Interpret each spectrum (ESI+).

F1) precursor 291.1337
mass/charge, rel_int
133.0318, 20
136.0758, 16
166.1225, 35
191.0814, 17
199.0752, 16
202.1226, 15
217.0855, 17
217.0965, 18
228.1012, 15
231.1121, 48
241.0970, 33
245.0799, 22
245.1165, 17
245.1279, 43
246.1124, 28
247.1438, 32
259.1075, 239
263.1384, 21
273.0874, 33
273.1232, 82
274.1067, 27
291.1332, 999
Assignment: Composition C15H19N2O4+; not identified further. (p = 0.99). tR 2.1 min.
Peak formulas, by exact mass: 291.1332 precursor | 273.1232 C15H17N2O3+ | 259.1075 C14H15N2O3+ | 247.1438 C14H19N2O2+ | 246.1124 C14H16NO3+ | 241.0970 C14H13N2O2+ | 217.0855 C13H13O3+ | 202.1226 C13H16NO+ | 199.0752 C13H11O2+ | 191.0814 C10H11N2O2+ | 166.1225 C10H16NO+ | 136.0758 C8H10NO+

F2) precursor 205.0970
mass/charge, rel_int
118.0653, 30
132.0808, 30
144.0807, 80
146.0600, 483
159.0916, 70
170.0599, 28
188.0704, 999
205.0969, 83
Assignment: Tryptophan, C11H12N2O2, [M+H]+, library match (level 2). SMILES NC(Cc1c[nH]c2ccccc12)C(=O)O The spectrum does not separate it from O=C(O)CNCc1c[nH]c2ccccc12. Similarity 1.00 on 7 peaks. tR 2.1 min.
Peak formulas, by exact mass: 205.0969 precursor | 188.0704 C11H10NO2+ | 170.0599 C11H8NO+ | 159.0916 C10H11N2+ | 146.0600 C9H8NO+ | 144.0807 C10H10N+ | 132.0808 C9H10N+ | 118.0653 C8H8N+

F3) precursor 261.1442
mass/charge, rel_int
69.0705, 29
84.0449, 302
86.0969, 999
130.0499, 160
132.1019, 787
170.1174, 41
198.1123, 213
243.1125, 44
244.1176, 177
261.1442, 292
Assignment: C11H20N2O5, seen as [M+H]+. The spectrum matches gamma-Glutamylleucine, CC(C)CC(NC(=O)CCC(N)C(=O)O)C(=O)O (MSI level 2). No standard was run, so an isomer is possible. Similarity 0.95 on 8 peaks. tR 2.1 min.
Peak formulas, by exact mass: 261.1442 precursor | 244.1176 C11H18NO5+ | 198.1123 C10H16NO3+ | 170.1174 C9H16NO2+ | 132.1019 C6H14NO2+ | 130.0499 C5H8NO3+ | 86.0969 C5H12N+ | 84.0449 C4H6NO+

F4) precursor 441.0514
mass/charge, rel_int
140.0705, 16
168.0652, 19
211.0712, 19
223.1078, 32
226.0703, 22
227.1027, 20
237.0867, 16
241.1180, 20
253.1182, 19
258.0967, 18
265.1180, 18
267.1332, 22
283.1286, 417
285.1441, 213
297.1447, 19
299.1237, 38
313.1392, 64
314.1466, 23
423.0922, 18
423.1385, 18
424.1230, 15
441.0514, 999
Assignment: No confident match or formula. tR 2.1 min.

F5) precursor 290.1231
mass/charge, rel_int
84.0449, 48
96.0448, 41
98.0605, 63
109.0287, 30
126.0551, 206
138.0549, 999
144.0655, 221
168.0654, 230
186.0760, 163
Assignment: Composition C12H20NO7+; not identified further. (p = 1.00). tR 2.2 min.
Peak formulas, by exact mass: 186.0760 C8H12NO4+ | 168.0654 C8H10NO3+ | 144.0655 C6H10NO3+ | 138.0549 C7H8NO2+ | 126.0551 C6H8NO2+ | 98.0605 C5H8NO+ | 96.0448 C5H6NO+ | 84.0449 C4H6NO+

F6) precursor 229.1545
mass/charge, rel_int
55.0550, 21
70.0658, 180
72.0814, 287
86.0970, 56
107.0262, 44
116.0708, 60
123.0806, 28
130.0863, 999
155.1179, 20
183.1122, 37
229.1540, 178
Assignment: Likely formula C11H20N2O3 ([M+H]+, ion C11H21N2O3+). Class: Carboxylic acids and derivatives. (p = 0.99). tR 2.2 min.
Peak formulas, by exact mass: 229.1540 precursor | 130.0863 C6H12NO2+ | 116.0708 C5H10NO2+ | 86.0970 C5H12N+ | 72.0814 C4H10N+ | 70.0658 C4H8N+

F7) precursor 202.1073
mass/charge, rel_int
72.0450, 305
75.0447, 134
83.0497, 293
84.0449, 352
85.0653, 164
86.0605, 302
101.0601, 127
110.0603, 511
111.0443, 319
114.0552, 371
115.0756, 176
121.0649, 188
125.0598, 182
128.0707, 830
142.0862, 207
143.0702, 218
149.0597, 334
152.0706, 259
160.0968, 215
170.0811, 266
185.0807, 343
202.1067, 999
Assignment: Composition C9H16NO4+; not identified further. (p = 1.00). tR 2.2 min.
Peak formulas, by exact mass: 202.1067 precursor | 185.0807 C9H13O4+ | 170.0811 C8H12NO3+ | 160.0968 C7H14NO3+ | 152.0706 C8H10NO2+ | 149.0597 C9H9O2+ | 143.0702 C7H11O3+ | 142.0862 C7H12NO2+ | 128.0707 C6H10NO2+ | 125.0598 C7H9O2+ | 121.0649 C8H9O+ | 115.0756 C6H11O2+ | 114.0552 C5H8NO2+ | 111.0443 C6H7O2+ | 110.0603 C6H8NO+ | 101.0601 C5H9O2+ | 86.0605 C4H8NO+ | 85.0653 C5H9O+ | 84.0449 C4H6NO+ | 83.0497 C5H7O+ | 75.0447 C3H7O2+ | 72.0450 C3H6NO+

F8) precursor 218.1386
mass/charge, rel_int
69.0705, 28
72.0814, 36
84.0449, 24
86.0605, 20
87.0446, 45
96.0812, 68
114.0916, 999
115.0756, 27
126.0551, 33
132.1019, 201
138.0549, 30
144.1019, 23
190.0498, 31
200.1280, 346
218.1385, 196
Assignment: Composition C10H20NO4+; not identified further. (p = 1.00). tR 2.2 min.
Peak formulas, by exact mass: 218.1385 precursor | 200.1280 C10H18NO3+ | 132.1019 C6H14NO2+ | 114.0916 C6H12NO+ | 96.0812 C6H10N+ | 87.0446 C4H7O2+

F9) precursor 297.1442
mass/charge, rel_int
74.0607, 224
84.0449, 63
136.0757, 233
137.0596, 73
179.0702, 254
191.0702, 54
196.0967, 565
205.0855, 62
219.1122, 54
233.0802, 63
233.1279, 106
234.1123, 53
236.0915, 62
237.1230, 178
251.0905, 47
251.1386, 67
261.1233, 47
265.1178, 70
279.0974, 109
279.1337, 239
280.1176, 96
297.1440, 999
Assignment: Likely formula C14H20N2O5 ([M+H]+, ion C14H21N2O5+). (p = 0.98). tR 2.2 min.
Peak formulas, by exact mass: 297.1440 precursor | 280.1176 C14H18NO5+ | 279.1337 C14H19N2O4+ | 261.1233 C14H17N2O3+ | 237.1230 C12H17N2O3+ | 236.0915 C12H14NO4+ | 234.1123 C13H16NO3+ | 205.0855 C12H13O3+ | 196.0967 C10H14NO3+ | 191.0702 C11H11O3+ | 179.0702 C10H11O3+ | 137.0596 C8H9O2+ | 136.0757 C8H10NO+ | 84.0449 C4H6NO+ | 74.0607 C3H8NO+

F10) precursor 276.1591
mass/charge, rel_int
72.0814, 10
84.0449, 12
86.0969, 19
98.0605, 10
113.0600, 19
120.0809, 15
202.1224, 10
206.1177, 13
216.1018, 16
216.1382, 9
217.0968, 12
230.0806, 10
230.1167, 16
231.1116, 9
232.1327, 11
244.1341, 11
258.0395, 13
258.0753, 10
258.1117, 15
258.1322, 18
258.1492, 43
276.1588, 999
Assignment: Composition C16H22NO3+; not identified further. (p = 0.99). tR 2.3 min.
Peak formulas, by exact mass: 276.1588 precursor | 258.1492 C16H20NO2+ | 244.1341 C15H18NO2+ | 216.1382 C14H18NO+ | 216.1018 C13H14NO2+ | 206.1177 C12H16NO2+ | 202.1224 C13H16NO+ | 120.0809 C8H10N+ | 113.0600 C6H9O2+ | 98.0605 C5H8NO+ | 86.0969 C5H12N+ | 84.0449 C4H6NO+ | 72.0814 C4H10N+

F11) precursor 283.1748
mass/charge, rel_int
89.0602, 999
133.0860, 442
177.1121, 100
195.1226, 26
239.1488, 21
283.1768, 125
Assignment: [M+H]+, C12H26O7, OCCOCCOCCOCCOCCOCCO, Hexaethylene glycol [level 2]. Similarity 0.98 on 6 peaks. tR 2.3 min.
Peak formulas, by exact mass: 283.1768 precursor | 239.1488 C10H23O6+ | 195.1226 C8H19O5+ (*OCCOCCOCCOCCO) | 177.1121 C8H17O4+ (*CCOCCOCCOCCO) | 133.0860 C6H13O3+ (*CCOCCOCCO) | 89.0602 C4H9O2+ (*CCOCCO)

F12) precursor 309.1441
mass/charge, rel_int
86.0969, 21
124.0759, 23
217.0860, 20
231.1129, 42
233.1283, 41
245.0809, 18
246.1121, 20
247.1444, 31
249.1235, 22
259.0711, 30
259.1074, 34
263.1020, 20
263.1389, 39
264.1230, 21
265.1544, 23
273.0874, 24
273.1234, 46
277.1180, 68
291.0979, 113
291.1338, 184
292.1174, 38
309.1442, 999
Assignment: Composition C15H21N2O5+; not identified further. (p = 1.00). tR 2.3 min.
Peak formulas, by exact mass: 309.1442 precursor | 291.1338 C15H19N2O4+ | 277.1180 C14H17N2O4+ | 273.1234 C15H17N2O3+ | 265.1544 C14H21N2O3+ | 264.1230 C14H18NO4+ | 263.1389 C14H19N2O3+ | 259.1074 C14H15N2O3+ | 249.1235 C13H17N2O3+ | 247.1444 C14H19N2O2+ | 246.1121 C14H16NO3+ | 245.0809 C14H13O4+ | 233.1283 C13H17N2O2+ | 231.1129 C13H15N2O2+ | 217.0860 C13H13O3+ | 124.0759 C7H10NO+ | 86.0969 C5H12N+

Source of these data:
Source given for the study: environmental samples
Acquired on: QExactive+
Preparation in this study: Dried extracts redissolved in 50% aqueous methanol; C18 UHPLC, water/acetonitrile with 0.1% formic acid, 0.4 mL/min gradient; Q Exactive+ positive mode data-dependent MS/MS.
Treatment: DOM plus low algal extract (5 ug)
Material: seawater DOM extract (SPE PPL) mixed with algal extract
Study: DOM LCMS Interlab Ring Trial - Lab 9
